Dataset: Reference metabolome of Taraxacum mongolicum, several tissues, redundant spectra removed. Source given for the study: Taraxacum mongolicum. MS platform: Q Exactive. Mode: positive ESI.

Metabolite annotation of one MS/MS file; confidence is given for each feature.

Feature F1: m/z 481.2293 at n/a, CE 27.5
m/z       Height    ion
60.0452   0.07      C2H6NO+
86.0971   0.24      C5H12N+
87.0559   0.05      C3H7N2O+
103.0547  0.04
120.0811  1.00      C8H10N+
128.1073  0.02
173.1286  0.27      C8H17N2O2+
201.1235  0.11      C9H17N2O3+
258.0533  0.02
281.1132  0.27      C13H17N2O5+
286.0473  0.08
287.0535  0.02
ID: Likely formula C22H32N4O8 ([M+H]+, ion C22H33N4O8+). Likely class: Polypeptides. Confidence 0.98.
Chance of each structure for C22H32N4O8 [M+H]+: CC(C)CC(NC(=O)C(N)CO)C(=O)NC(Cc1ccccc1)C(=O)NC(CC(=O)O)C(=O)O (in silico) (15%); CCC(C)C(NC(=O)C(N)CO)C(=O)NC(Cc1ccccc1)C(=O)NC(CC(=O)O)C(=O)O (in silico) (6%); something else (79%)

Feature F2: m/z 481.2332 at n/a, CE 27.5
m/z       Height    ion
86.0971   0.36      C5H12N+
103.0546  0.20      C8H7+
131.0493  1.00      C9H7O+
216.1382  0.22      C14H18NO+
244.1333  0.36      C15H18NO2+
344.1847  0.02
ID: The ion is C27H33N2O6+. Confidence 0.98.

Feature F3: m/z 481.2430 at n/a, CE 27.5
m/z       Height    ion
55.0550   0.13      C4H7+
67.0551   0.22      C5H7+
69.0342   0.19      C4H5O+
79.0548   0.14      C6H7+
81.0342   0.26      C5H5O+
81.0705   0.28      C6H9+
85.0290   0.20      C4H5O2+
95.0862   0.15      C7H11+
97.0288   0.19      C5H5O2+
123.0443  1.00      C7H7O2+
127.0392  0.19      C6H7O3+
131.0493  0.26      C9H7O+
145.0649  0.19      C10H9O+
149.0597  0.57      C9H9O2+
157.0648  0.22      C11H9O+
161.0602  0.23      C10H9O2+
163.0755  0.32      C10H11O2+
173.0599  0.39      C11H9O2+
175.0755  0.24      C11H11O2+
187.0754  0.18      C12H11O2+
301.1798  0.51      C19H25O3+
303.1953  0.14      C19H27O3+
ID: Ion C25H37O9+; neutral C25H36O9, RDBE 8; structure open.

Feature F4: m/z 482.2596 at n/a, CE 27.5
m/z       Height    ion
53.0393   0.07      C4H5+
57.0708   0.13      C4H9+
69.0342   0.14      C4H5O+
69.0707   0.50      C5H9+
70.0373   0.08
71.0862   0.09      C5H11+
73.0656   0.12      C4H9O+
81.0341   0.17      C5H5O+
85.0291   0.50      C4H5O2+
87.0083   0.24      C3H3O3+
89.0602   0.27      C4H9O2+
97.0290   0.26      C5H5O2+
105.0186  0.28      C3H5O4+
109.0287  0.18      C6H5O2+
111.1172  0.75      C8H15+
127.0391  0.40      C6H7O3+
129.1275  1.00      C8H17O+
145.0497  0.18      C6H9O4+
159.0287  0.09      C6H7O5+
199.1692  0.17      C12H23O2+
217.1794  0.11      C12H25O3+
231.0500  0.09      C9H11O7+
ID: Likely formula C21H36O11 ([M+NH4]+, ion C21H40NO11+). Confidence 0.95.

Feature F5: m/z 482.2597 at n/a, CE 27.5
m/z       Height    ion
55.0551   0.13      C4H7+
57.0708   0.08      C4H9+
69.0343   0.18      C4H5O+
69.0707   0.55      C5H9+
71.0500   0.11      C4H7O+
81.0342   0.12      C5H5O+
81.0707   0.12      C6H9+
85.0290   0.50      C4H5O2+
87.0083   0.21      C3H3O3+
89.0603   0.25      C4H9O2+
97.0291   0.27      C5H5O2+
99.0449   0.08      C5H7O2+
105.0187  0.30      C3H5O4+
109.0290  0.13      C6H5O2+
111.1172  0.75      C8H15+
119.0860  0.09      C9H11+
127.0390  0.39      C6H7O3+
129.1275  1.00      C8H17O+
137.0598  0.09      C8H9O2+
145.0496  0.16      C6H9O4+
199.1695  0.16      C12H23O2+
231.0507  0.08      C9H11O7+
ID: Likely formula C21H36O11 ([M+NH4]+, ion C21H40NO11+). Likely class: Fatty Acyls. Confidence 0.96.
